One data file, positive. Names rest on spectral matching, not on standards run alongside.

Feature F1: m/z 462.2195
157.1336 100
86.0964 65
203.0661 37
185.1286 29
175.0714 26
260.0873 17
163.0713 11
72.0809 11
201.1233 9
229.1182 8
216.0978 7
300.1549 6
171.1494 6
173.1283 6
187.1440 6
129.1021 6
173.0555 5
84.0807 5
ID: Likely formula C18H31N5O9 ([M+H]+, ion C18H32N5O9+). Class: Polypeptides. Estimated probability 1.00. It comes off at 117 s.
Possible structures for C18H31N5O9 [M+H]+ (probability): CC(C)CC(NC(=O)C(C)N)C(=O)NC(CC(=O)O)C(=O)NC(CO)C(=O)NCC(=O)O (in silico), p=12%; other, p=88%
Assigned peaks: 72.0809 = C4H10N+; 84.0807 = C5H10N+; 86.0964 = C5H12N+; 129.1021 = C6H13N2O+; 157.1336 = C8H17N2O+; 163.0713 = C5H11N2O4+; 171.1494 = C9H19N2O+; 173.0555 = C6H9N2O4+; 173.1283 = C8H17N2O2+; 175.0714 = C6H11N2O4+; 185.1286 = C9H17N2O2+; 187.1440 = C9H19N2O2+; 201.1233 = C9H17N2O3+; 203.0661 = C7H11N2O5+; 216.0978 = C8H14N3O4+; 229.1182 = C10H17N2O4+; 260.0873 = C9H14N3O6+; 300.1549 = C13H22N3O5+

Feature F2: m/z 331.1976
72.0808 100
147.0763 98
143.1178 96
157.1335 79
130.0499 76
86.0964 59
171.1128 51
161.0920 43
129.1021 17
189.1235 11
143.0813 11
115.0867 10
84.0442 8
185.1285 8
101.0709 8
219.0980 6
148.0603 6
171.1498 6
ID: Likely formula C14H26N4O5 ([M+H]+, ion C14H27N4O5+). Estimated probability 0.95. It comes off at 118 s.
Possible structures for C14H26N4O5 [M+H]+ (probability): Ala-Leu-Gln, CC(C)CC(NC(=O)C(C)N)C(=O)NC(CCC(N)=O)C(=O)O, p=10%; Ile-Ala-Gln, CCC(C)C(N)C(=O)NC(C)C(=O)NC(CCC(N)=O)C(=O)O, p=6%; Leu-Ala-Gln, CC(C)CC(N)C(=O)NC(C)C(=O)NC(CCC(N)=O)C(=O)O, p=5%; Ala-Ile-Gln, CCC(C)C(NC(=O)C(C)N)C(=O)NC(CCC(N)=O)C(=O)O, p=5%; other, p=74%
Assigned peaks: 72.0808 = C4H10N+; 84.0442 = C4H6NO+; 86.0964 = C5H12N+; 101.0709 = C4H9N2O+; 115.0867 = C5H11N2O+; 129.1021 = C6H13N2O+; 130.0499 = C5H8NO3+; 143.0813 = C6H11N2O2+; 143.1178 = C7H15N2O+; 147.0763 = C5H11N2O3+; 148.0603 = C5H10NO4+; 157.1335 = C8H17N2O+; 161.0920 = C6H13N2O3+; 171.1128 = C8H15N2O2+; 171.1498 = C9H19N2O+; 185.1285 = C9H17N2O2+; 189.1235 = C8H17N2O3+; 219.0980 = C8H15N2O5+

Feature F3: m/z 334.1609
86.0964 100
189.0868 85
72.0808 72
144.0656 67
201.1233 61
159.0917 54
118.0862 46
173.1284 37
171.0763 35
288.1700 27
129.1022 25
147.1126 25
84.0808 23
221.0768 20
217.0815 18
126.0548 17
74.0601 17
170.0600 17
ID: Likely formula C13H23N3O7 ([M+H]+, ion C13H24N3O7+). Estimated probability 0.99. It comes off at 118 s.
Possible structures for C13H23N3O7 [M+H]+ (probability): Asp-Thr-Val, CC(C)C(NC(=O)C(NC(=O)C(N)CC(=O)O)C(C)O)C(=O)O, p=7%; Thr-Asp-Val, CC(C)C(NC(=O)C(CC(=O)O)NC(=O)C(N)C(C)O)C(=O)O, p=5%; Ser-Glu-Val, CC(C)C(NC(=O)C(CCC(=O)O)NC(=O)C(N)CO)C(=O)O, p=4%; other, p=84%
Assigned peaks: 72.0808 = C4H10N+; 74.0601 = C3H8NO+; 84.0808 = C5H10N+; 86.0964 = C5H12N+; 118.0862 = C5H12NO2+; 126.0548 = C6H8NO2+; 129.1022 = C6H13N2O+; 144.0656 = C6H10NO3+; 147.1126 = C6H15N2O2+; 159.0917 = C10H11N2+; 170.0600 = C11H8NO+; 171.0763 = C7H11N2O3+; 173.1284 = C8H17N2O2+; 189.0868 = C7H13N2O4+; 201.1233 = C9H17N2O3+; 217.0815 = C8H13N2O5+; 221.0768 = C7H13N2O6+

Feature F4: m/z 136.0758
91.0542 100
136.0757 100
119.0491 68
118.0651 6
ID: Composition C8H10NO+; not identified further. Possibly formed in the source. Estimated probability 1.00. It comes off at 120 s.
Assigned peaks: 91.0542 = C7H7+ loss of CH3NO; 118.0651 = C8H8N+ loss of H2O; 119.0491 = C8H7O+ loss of NH3; 136.0757 = precursor

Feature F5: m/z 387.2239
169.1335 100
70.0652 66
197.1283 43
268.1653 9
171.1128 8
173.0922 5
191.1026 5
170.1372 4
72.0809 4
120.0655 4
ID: Likely formula C17H30N4O6 ([M+H]+, ion C17H31N4O6+). Class: Polypeptides. Estimated probability 1.00. It comes off at 121 s.
Possible structures for C17H30N4O6 [M+H]+ (probability): CC(NC(=O)C(NC(=O)C1CCCN1)C(C)C)C(=O)NC(C(=O)O)C(C)O (in silico), p=14%; other, p=86%
Assigned peaks: 70.0652 = C4H8N+; 72.0809 = C4H10N+; 120.0655 = C4H10NO3+; 169.1335 = C9H17N2O+; 171.1128 = C8H15N2O2+; 173.0922 = C7H13N2O3+; 191.1026 = C7H15N2O4+; 197.1283 = C10H17N2O2+; 268.1653 = C13H22N3O3+

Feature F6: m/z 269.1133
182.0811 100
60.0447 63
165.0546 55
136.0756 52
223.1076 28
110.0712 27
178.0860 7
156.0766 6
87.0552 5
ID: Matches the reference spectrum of Ser-Tyr. Formula C12H16N2O5, ion [M+H]+, structure NC(CO)C(=O)NC(Cc1ccc(O)cc1)C(=O)O. It comes off at 121 s.
Assigned peaks: 60.0447 = C2H6NO+; 87.0552 = C3H7N2O+; 136.0756 = C8H10NO+ tyrosine immonium; 165.0546 = C9H9O3+ from *C(Cc1ccc(O)cc1)C(=O)O; 178.0860 = C10H12NO2+ loss of C2H5NO3; 182.0811 = C9H12NO3+ from *NC(Cc1ccc(O)cc1)C(=O)O; 223.1076 = C11H15N2O3+ loss of CH2O2

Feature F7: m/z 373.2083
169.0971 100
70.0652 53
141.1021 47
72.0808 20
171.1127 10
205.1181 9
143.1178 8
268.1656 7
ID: Composition C16H29N4O6+; not identified further. Class: Polypeptides. Estimated probability 1.00. It comes off at 121 s.
Assigned peaks: 70.0652 = C4H8N+; 72.0808 = C4H10N+; 141.1021 = C7H13N2O+; 143.1178 = C7H15N2O+; 169.0971 = C8H13N2O2+; 171.1127 = C8H15N2O2+; 205.1181 = C8H17N2O4+; 268.1656 = C13H22N3O3+

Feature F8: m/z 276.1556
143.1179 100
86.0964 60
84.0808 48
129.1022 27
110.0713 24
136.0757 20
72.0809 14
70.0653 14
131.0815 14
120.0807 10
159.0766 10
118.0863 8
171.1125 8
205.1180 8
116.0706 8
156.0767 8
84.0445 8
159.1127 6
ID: Likely formula C11H21N3O5 ([M+H]+, ion C11H22N3O5+). Class: Polypeptides. Estimated probability 0.95. It comes off at 122 s.
Possible structures for C11H21N3O5 [M+H]+ (probability): Gly-Leu-Ser, CC(C)CC(NC(=O)CN)C(=O)NC(CO)C(=O)O, p=15%; other, p=85%
Assigned peaks: 70.0653 = C4H8N+; 72.0809 = C4H10N+; 84.0445 = C4H6NO+; 84.0808 = C5H10N+; 86.0964 = C5H12N+; 110.0713 = C5H8N3+; 116.0706 = C5H10NO2+; 118.0863 = C5H12NO2+; 120.0807 = C8H10N+; 129.1022 = C6H13N2O+; 131.0815 = C5H11N2O2+; 136.0757 = C8H10NO+; 143.1179 = C7H15N2O+; 156.0767 = C6H10N3O2+; 159.0766 = C6H11N2O3+; 159.1127 = C7H15N2O2+; 171.1125 = C8H15N2O2+; 205.1180 = C8H17N2O4+ loss of C3H5NO

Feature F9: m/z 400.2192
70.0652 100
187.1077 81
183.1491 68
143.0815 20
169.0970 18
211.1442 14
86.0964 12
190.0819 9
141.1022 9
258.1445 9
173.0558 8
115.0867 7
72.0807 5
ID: Likely formula C17H29N5O6 ([M+H]+, ion C17H30N5O6+). Class: Polypeptides. Estimated probability 0.93. It comes off at 125 s.
Possible structures for C17H29N5O6 [M+H]+ (probability): CC(N)C(=O)NC(C)C(=O)NC(C)C(=O)N1CCCC1C(=O)NC(C)C(=O)O, p=50%; other, p=50%
Assigned peaks: 70.0652 = C4H8N+; 72.0807 = C4H10N+; 86.0964 = C5H12N+; 115.0867 = C5H11N2O+; 141.1022 = C7H13N2O+; 143.0815 = C6H11N2O2+; 169.0970 = C8H13N2O2+; 173.0558 = C6H9N2O4+; 183.1491 = C10H19N2O+; 187.1077 = C8H15N2O3+; 190.0819 = C6H12N3O4+; 211.1442 = C11H19N2O2+; 258.1445 = C11H20N3O4+

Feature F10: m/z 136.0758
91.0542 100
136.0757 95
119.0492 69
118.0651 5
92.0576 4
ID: Composition C8H10NO+; not identified further. Possibly formed in the source. Estimated probability 1.00. It comes off at 125 s.
Assigned peaks: 91.0542 = C7H7+ loss of CH3NO; 118.0651 = C8H8N+ loss of H2O; 119.0492 = C8H7O+ loss of NH3; 136.0757 = precursor

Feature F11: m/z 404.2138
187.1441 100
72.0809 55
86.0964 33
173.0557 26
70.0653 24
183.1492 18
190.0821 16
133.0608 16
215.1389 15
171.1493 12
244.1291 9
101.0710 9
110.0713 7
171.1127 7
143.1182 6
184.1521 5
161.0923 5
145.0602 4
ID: Likely formula C16H29N5O7 ([M+H]+, ion C16H30N5O7+). Class: Polypeptides. Estimated probability 0.96. It comes off at 127 s.
Assigned peaks: 70.0653 = C4H8N+; 72.0809 = C4H10N+; 86.0964 = C5H12N+; 101.0710 = C4H9N2O+; 110.0713 = C5H8N3+; 133.0608 = C4H9N2O3+; 143.1182 = C7H15N2O+; 145.0602 = C5H9N2O3+; 161.0923 = C6H13N2O3+; 171.1127 = C8H15N2O2+; 171.1493 = C9H19N2O+; 173.0557 = C6H9N2O4+; 183.1492 = C10H19N2O+; 187.1441 = C9H19N2O2+; 190.0821 = C6H12N3O4+; 215.1389 = C10H19N2O3+; 244.1291 = C10H18N3O4+

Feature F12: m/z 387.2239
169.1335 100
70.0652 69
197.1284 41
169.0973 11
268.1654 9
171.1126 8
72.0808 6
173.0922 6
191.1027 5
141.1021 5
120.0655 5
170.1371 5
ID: Likely formula C17H30N4O6 ([M+H]+, ion C17H31N4O6+). Class: Polypeptides. Estimated probability 1.00. It comes off at 128 s.
Possible structures for C17H30N4O6 [M+H]+ (probability): CC(NC(=O)C(NC(=O)C1CCCN1)C(C)C)C(=O)NC(C(=O)O)C(C)O (in silico), p=14%; other, p=86%
Assigned peaks: 70.0652 = C4H8N+; 72.0808 = C4H10N+; 120.0655 = C4H10NO3+; 141.1021 = C7H13N2O+; 169.0973 = C8H13N2O2+; 169.1335 = C9H17N2O+; 171.1126 = C8H15N2O2+; 173.0922 = C7H13N2O3+; 191.1027 = C7H15N2O4+; 197.1284 = C10H17N2O2+; 268.1654 = C13H22N3O3+

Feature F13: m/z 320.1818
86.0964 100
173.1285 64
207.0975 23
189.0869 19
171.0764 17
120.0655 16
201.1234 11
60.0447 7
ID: Likely formula C13H25N3O6 ([M+H]+, ion C13H26N3O6+). Class: Polypeptides. Estimated probability 0.99. It comes off at 129 s.
Possible structures for C13H25N3O6 [M+H]+ (probability): Leu-Ser-Thr, CC(C)CC(N)C(=O)NC(CO)C(=O)NC(C(=O)O)C(C)O, p=21%; Ile-Ser-Thr, CCC(C)C(N)C(=O)NC(CO)C(=O)NC(C(=O)O)C(C)O, p=4%; other, p=75%
Assigned peaks: 60.0447 = C2H6NO+; 86.0964 = C5H12N+; 120.0655 = C4H10NO3+; 171.0764 = C7H11N2O3+; 173.1285 = C8H17N2O2+; 189.0869 = C7H13N2O4+; 201.1234 = C9H17N2O3+; 207.0975 = C7H15N2O5+

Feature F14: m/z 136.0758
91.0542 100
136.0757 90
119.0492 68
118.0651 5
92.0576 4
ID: Composition C8H10NO+; not identified further. Estimated probability 1.00. It comes off at 132 s.
Assigned peaks: 91.0542 = C7H7+ loss of CH3NO; 118.0651 = C8H8N+ loss of H2O; 119.0492 = C8H7O+ loss of NH3; 136.0757 = precursor

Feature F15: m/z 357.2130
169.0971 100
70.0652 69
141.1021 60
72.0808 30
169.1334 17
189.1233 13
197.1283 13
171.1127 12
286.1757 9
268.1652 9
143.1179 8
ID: Likely formula C16H28N4O5 ([M+H]+, ion C16H29N4O5+). Class: Polypeptides. Estimated probability 0.99. It comes off at 134 s.
Possible structures for C16H28N4O5 [M+H]+ (probability): CC(N)C(=O)N1CCCC1C(=O)NC(C(=O)NC(C)C(=O)O)C(C)C (in silico), p=19%; other, p=81%
Assigned peaks: 70.0652 = C4H8N+; 72.0808 = C4H10N+; 141.1021 = C7H13N2O+; 143.1179 = C7H15N2O+; 169.0971 = C8H13N2O2+; 169.1334 = C9H17N2O+; 171.1127 = C8H15N2O2+; 189.1233 = C8H17N2O3+; 197.1283 = C10H17N2O2+; 268.1652 = C13H22N3O3+ loss of C3H7NO2; 286.1757 = C13H24N3O4+ loss of C3H5NO

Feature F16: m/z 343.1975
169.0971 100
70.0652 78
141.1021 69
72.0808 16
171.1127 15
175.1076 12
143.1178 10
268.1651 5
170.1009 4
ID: Likely formula C15H26N4O5 ([M+H]+, ion C15H27N4O5+). Estimated probability 1.00. It comes off at 134 s.
Possible structures for C15H26N4O5 [M+H]+ (probability): CC(NC(=O)C1CCCN1)C(=O)NC(C(=O)NCC(=O)O)C(C)C (in silico), p=21%; other, p=79%
Assigned peaks: 70.0652 = C4H8N+; 72.0808 = C4H10N+; 141.1021 = C7H13N2O+; 143.1178 = C7H15N2O+; 169.0971 = C8H13N2O2+; 171.1127 = C8H15N2O2+; 175.1076 = C7H15N2O3+; 268.1651 = C13H22N3O3+ loss of C2H5NO2

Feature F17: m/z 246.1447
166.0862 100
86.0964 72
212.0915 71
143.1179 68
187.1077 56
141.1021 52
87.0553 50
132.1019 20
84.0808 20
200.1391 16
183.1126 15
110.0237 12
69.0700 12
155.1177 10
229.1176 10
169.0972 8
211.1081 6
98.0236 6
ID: Likely formula C10H19N3O4 ([M+H]+, ion C10H20N3O4+). Class: Carboxylic acids and derivatives. Estimated probability 0.97. It comes off at 134 s.
Assigned peaks: 69.0700 = C5H9+; 84.0808 = C5H10N+; 86.0964 = C5H12N+; 87.0553 = C3H7N2O+; 98.0236 = C4H4NO2+; 110.0237 = C5H4NO2+; 132.1019 = C6H14NO2+; 141.1021 = C7H13N2O+; 143.1179 = C7H15N2O+; 155.1177 = C8H15N2O+ loss of C2H5NO3; 166.0862 = C9H12NO2+ loss of CH8N2O2; 169.0972 = C8H13N2O2+ loss of C2H7NO2; 183.1126 = C9H15N2O2+ loss of CH5NO2; 187.1077 = C8H15N2O3+ loss of C2H5NO; 200.1391 = C9H18N3O2+ loss of CH2O2; 211.1081 = C10H15N2O3+ loss of H2O + NH3; 229.1176 = C10H17N2O4+ loss of NH3

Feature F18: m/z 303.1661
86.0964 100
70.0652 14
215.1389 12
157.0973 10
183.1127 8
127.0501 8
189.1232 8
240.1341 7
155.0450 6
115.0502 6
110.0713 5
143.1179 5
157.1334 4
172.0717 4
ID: Likely formula C12H22N4O5 ([M+H]+, ion C12H23N4O5+). Estimated probability 0.98. It comes off at 135 s.
Assigned peaks: 70.0652 = C4H8N+; 86.0964 = C5H12N+; 110.0713 = C5H8N3+; 115.0502 = C4H7N2O2+; 127.0501 = C5H7N2O2+; 143.1179 = C7H15N2O+; 155.0450 = C6H7N2O3+; 157.0973 = C7H13N2O2+; 157.1334 = C8H17N2O+; 172.0717 = C6H10N3O3+; 183.1127 = C9H15N2O2+; 189.1232 = C8H17N2O3+; 215.1389 = C10H19N2O3+ loss of C2H4N2O2; 240.1341 = C11H18N3O3+ loss of CH5NO2

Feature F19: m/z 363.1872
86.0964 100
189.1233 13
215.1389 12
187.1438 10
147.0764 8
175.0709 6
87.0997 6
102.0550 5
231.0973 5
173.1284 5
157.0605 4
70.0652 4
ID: Likely formula C14H26N4O7 ([M+H]+, ion C14H27N4O7+). Class: Polypeptides. Estimated probability 0.98. It comes off at 137 s.
Possible structures for C14H26N4O7 [M+H]+ (probability): CC(C)CC(NC(=O)C(CO)NC(=O)C(N)CO)C(=O)NCC(=O)O (in silico), p=17%; other, p=83%
Assigned peaks: 70.0652 = C4H8N+; 86.0964 = C5H12N+; 102.0550 = C4H8NO2+; 147.0764 = C5H11N2O3+; 157.0605 = C6H9N2O3+; 173.1284 = C8H17N2O2+; 175.0709 = C6H11N2O4+; 187.1438 = C9H19N2O2+; 189.1233 = C8H17N2O3+; 215.1389 = C10H19N2O3+; 231.0973 = C9H15N2O5+

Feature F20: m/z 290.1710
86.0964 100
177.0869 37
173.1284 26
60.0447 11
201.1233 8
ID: Likely formula C12H23N3O5 ([M+H]+, ion C12H24N3O5+). Class: Polypeptides. Estimated probability 1.00. It comes off at 138 s.
Possible structures for C12H23N3O5 [M+H]+ (probability): Ile-Ser-Ala, CCC(C)C(N)C(=O)NC(CO)C(=O)NC(C)C(=O)O, p=46%; Leu-Ser-Ala, CC(C)CC(N)C(=O)NC(CO)C(=O)NC(C)C(=O)O, p=9%; other, p=45%
Assigned peaks: 60.0447 = C2H6NO+; 86.0964 = C5H12N+; 173.1284 = C8H17N2O2+; 177.0869 = C6H13N2O4+; 201.1233 = C9H17N2O3+ loss of C3H7NO2

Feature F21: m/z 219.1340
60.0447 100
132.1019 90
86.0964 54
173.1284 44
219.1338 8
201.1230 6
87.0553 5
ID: Neutral formula C9H18N2O4 ([M+H]+); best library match Serylleucine, SMILES CC(C)CC(NC(=O)C(N)CO)C(=O)O. Regioisomers cannot be ruled out by MS2. Belongs to Organic acids and derivatives / Carboxylic acids and derivatives. It comes off at 139 s.
Assigned peaks: 60.0447 = C2H6NO+; 86.0964 = C5H12N+; 87.0553 = C3H7N2O+; 132.1019 = C6H14NO2+ loss of C3H5NO2; 173.1284 = C8H17N2O2+ loss of CH2O2; 201.1230 = C9H17N2O3+ loss of H2O; 219.1338 = precursor

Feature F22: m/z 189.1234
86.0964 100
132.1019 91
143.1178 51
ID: Likely formula C8H16N2O3 ([M+H]+, ion C8H17N2O3+). Estimated probability 0.98. It comes off at 144 s.
Possible structures for C8H16N2O3 [M+H]+ (probability): Gly-Ile, CCC(C)C(NC(=O)CN)C(=O)O, p=16%; Gly-Leu, CC(C)CC(NC(=O)CN)C(=O)O, p=12%; other, p=72%
Assigned peaks: 86.0964 = C5H12N+; 132.1019 = C6H14NO2+ loss of C2H3NO; 143.1178 = C7H15N2O+ loss of CH2O2

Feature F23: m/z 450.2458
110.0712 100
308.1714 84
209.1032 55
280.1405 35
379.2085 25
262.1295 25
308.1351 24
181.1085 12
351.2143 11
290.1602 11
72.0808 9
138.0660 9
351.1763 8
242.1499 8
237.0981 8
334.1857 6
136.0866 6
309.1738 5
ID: Likely formula C20H31N7O5 ([M+H]+, ion C20H32N7O5+). Class: Carboxylic acids and derivatives. Estimated probability 0.99. It comes off at 145 s.
Possible structures for C20H31N7O5 [M+H]+ (probability): CC1NC(=O)C(C)NC(=O)C(C(C)C)NC(=O)C(C)NC(=O)C(Cc2cnc[nH]2)NC1=O (in silico), p=6%; CC1NC(=O)C(C)NC(=O)C(Cc2cnc[nH]2)NC(=O)C(C)NC(=O)C(C(C)C)NC1=O (in silico), p=6%; other, p=88%
Assigned peaks: 72.0808 = C4H10N+; 110.0712 = C5H8N3+; 136.0866 = C7H10N3+; 138.0660 = C6H8N3O+; 181.1085 = C8H13N4O+; 209.1032 = C9H13N4O2+; 237.0981 = C10H13N4O3+; 242.1499 = C11H20N3O3+; 262.1295 = C12H16N5O2+; 280.1405 = C12H18N5O3+; 290.1602 = C14H20N5O2+; 308.1351 = C13H18N5O4+; 308.1714 = C14H22N5O3+; 351.2143 = C16H27N6O3+ loss of C4H5NO2; 379.2085 = C17H27N6O4+ loss of C3H5NO

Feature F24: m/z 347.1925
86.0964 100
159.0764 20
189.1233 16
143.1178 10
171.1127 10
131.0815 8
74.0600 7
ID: Likely formula C14H26N4O6 ([M+H]+, ion C14H27N4O6+). Class: Polypeptides. Estimated probability 0.97. It comes off at 145 s.
Assigned peaks: 74.0600 = C3H8NO+; 86.0964 = C5H12N+; 131.0815 = C5H11N2O2+; 143.1178 = C7H15N2O+; 159.0764 = C6H11N2O3+; 171.1127 = C8H15N2O2+; 189.1233 = C8H17N2O3+

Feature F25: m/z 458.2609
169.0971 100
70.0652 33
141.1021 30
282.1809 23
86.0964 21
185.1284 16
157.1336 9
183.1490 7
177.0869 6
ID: Likely formula C20H35N5O7 ([M+H]+, ion C20H36N5O7+). Class: Polypeptides. Estimated probability 0.96. It comes off at 147 s.
Assigned peaks: 70.0652 = C4H8N+; 86.0964 = C5H12N+; 141.1021 = C7H13N2O+; 157.1336 = C8H17N2O+; 169.0971 = C8H13N2O2+; 177.0869 = C6H13N2O4+; 183.1490 = C10H19N2O+; 185.1284 = C9H17N2O2+; 282.1809 = C14H24N3O3+

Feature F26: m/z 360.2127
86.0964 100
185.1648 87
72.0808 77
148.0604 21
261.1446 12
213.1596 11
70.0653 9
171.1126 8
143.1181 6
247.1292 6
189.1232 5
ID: Likely formula C16H29N3O6 ([M+H]+, ion C16H30N3O6+). Class: Polypeptides. Estimated probability 0.97. It comes off at 147 s.
Possible structures for C16H29N3O6 [M+H]+ (probability): Ile-Val-Glu, CCC(C)C(N)C(=O)NC(C(=O)NC(CCC(=O)O)C(=O)O)C(C)C, p=48%; Leu-Val-Glu, CC(C)CC(N)C(=O)NC(C(=O)NC(CCC(=O)O)C(=O)O)C(C)C, p=6%; Val-Ile-Glu, CCC(C)C(NC(=O)C(N)C(C)C)C(=O)NC(CCC(=O)O)C(=O)O, p=4%; other, p=42%
Assigned peaks: 70.0653 = C4H8N+; 72.0808 = C4H10N+; 86.0964 = C5H12N+; 143.1181 = C7H15N2O+; 148.0604 = C5H10NO4+; 171.1126 = C8H15N2O2+; 185.1648 = C10H21N2O+; 189.1232 = C8H17N2O3+; 213.1596 = C11H21N2O2+; 247.1292 = C10H19N2O5+; 261.1446 = C11H21N2O5+ loss of C5H9NO

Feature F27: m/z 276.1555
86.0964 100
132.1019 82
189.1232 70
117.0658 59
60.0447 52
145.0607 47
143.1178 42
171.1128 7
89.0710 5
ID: Likely formula C11H21N3O5 ([M+H]+, ion C11H22N3O5+). Class: Carboxylic acids and derivatives. Estimated probability 1.00. It comes off at 148 s.
Possible structures for C11H21N3O5 [M+H]+ (probability): Ser-Gly-Leu, CC(C)CC(NC(=O)CNC(=O)C(N)CO)C(=O)O, p=45%; Ser-Gly-Ile, CCC(C)C(NC(=O)CNC(=O)C(N)CO)C(=O)O, p=5%; other, p=50%
Assigned peaks: 60.0447 = C2H6NO+; 86.0964 = C5H12N+; 89.0710 = C3H9N2O+; 117.0658 = C4H9N2O2+; 132.1019 = C6H14NO2+; 143.1178 = C7H15N2O+; 145.0607 = C5H9N2O3+; 171.1128 = C8H15N2O2+; 189.1232 = C8H17N2O3+ loss of C3H5NO2

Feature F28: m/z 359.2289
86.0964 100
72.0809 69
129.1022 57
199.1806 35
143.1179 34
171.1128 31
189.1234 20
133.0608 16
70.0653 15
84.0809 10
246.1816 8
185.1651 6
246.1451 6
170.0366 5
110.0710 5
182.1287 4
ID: Likely formula C16H30N4O5 ([M+H]+, ion C16H31N4O5+). Class: Polypeptides. Estimated probability 0.95. It comes off at 150 s.
Assigned peaks: 70.0653 = C4H8N+; 72.0809 = C4H10N+; 84.0809 = C5H10N+; 86.0964 = C5H12N+; 110.0710 = C5H8N3+; 129.1022 = C6H13N2O+; 133.0608 = C4H9N2O3+; 143.1179 = C7H15N2O+; 171.1128 = C8H15N2O2+; 182.1287 = C9H16N3O+; 185.1651 = C10H21N2O+; 189.1234 = C8H17N2O3+; 199.1806 = C11H23N2O+; 246.1451 = C10H20N3O4+; 246.1816 = C11H24N3O3+

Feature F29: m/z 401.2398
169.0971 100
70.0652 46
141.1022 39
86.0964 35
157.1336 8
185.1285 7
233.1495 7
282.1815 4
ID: Likely formula C18H32N4O6 ([M+H]+, ion C18H33N4O6+). Class: Polypeptides. Estimated probability 0.98. It comes off at 151 s.
Possible structures for C18H32N4O6 [M+H]+ (probability): CC(C)CC(NC(=O)C1CCCN1C(=O)C(C)N)C(=O)NC(C(=O)O)C(C)O (in silico), p=12%; other, p=88%
Assigned peaks: 70.0652 = C4H8N+; 86.0964 = C5H12N+; 141.1022 = C7H13N2O+; 157.1336 = C8H17N2O+; 169.0971 = C8H13N2O2+; 185.1285 = C9H17N2O2+; 233.1495 = C10H21N2O4+; 282.1815 = C14H24N3O3+

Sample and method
Study organism: Mammalia
MS platform: Q Exactive
Preparation in this study: Feces (10% w/v in anaerobic PBS-glycerol) extracted overnight in 50% methanol; foods given in vitro pepsin/pancreatin digestion. Acquity UPLC I-Class coupled to Q Exactive Orbitrap, DDA.
Extract: 50% methanol
Material: in vitro digested food
Method: LC-MS/MS, Q Exactive, DDA
Study: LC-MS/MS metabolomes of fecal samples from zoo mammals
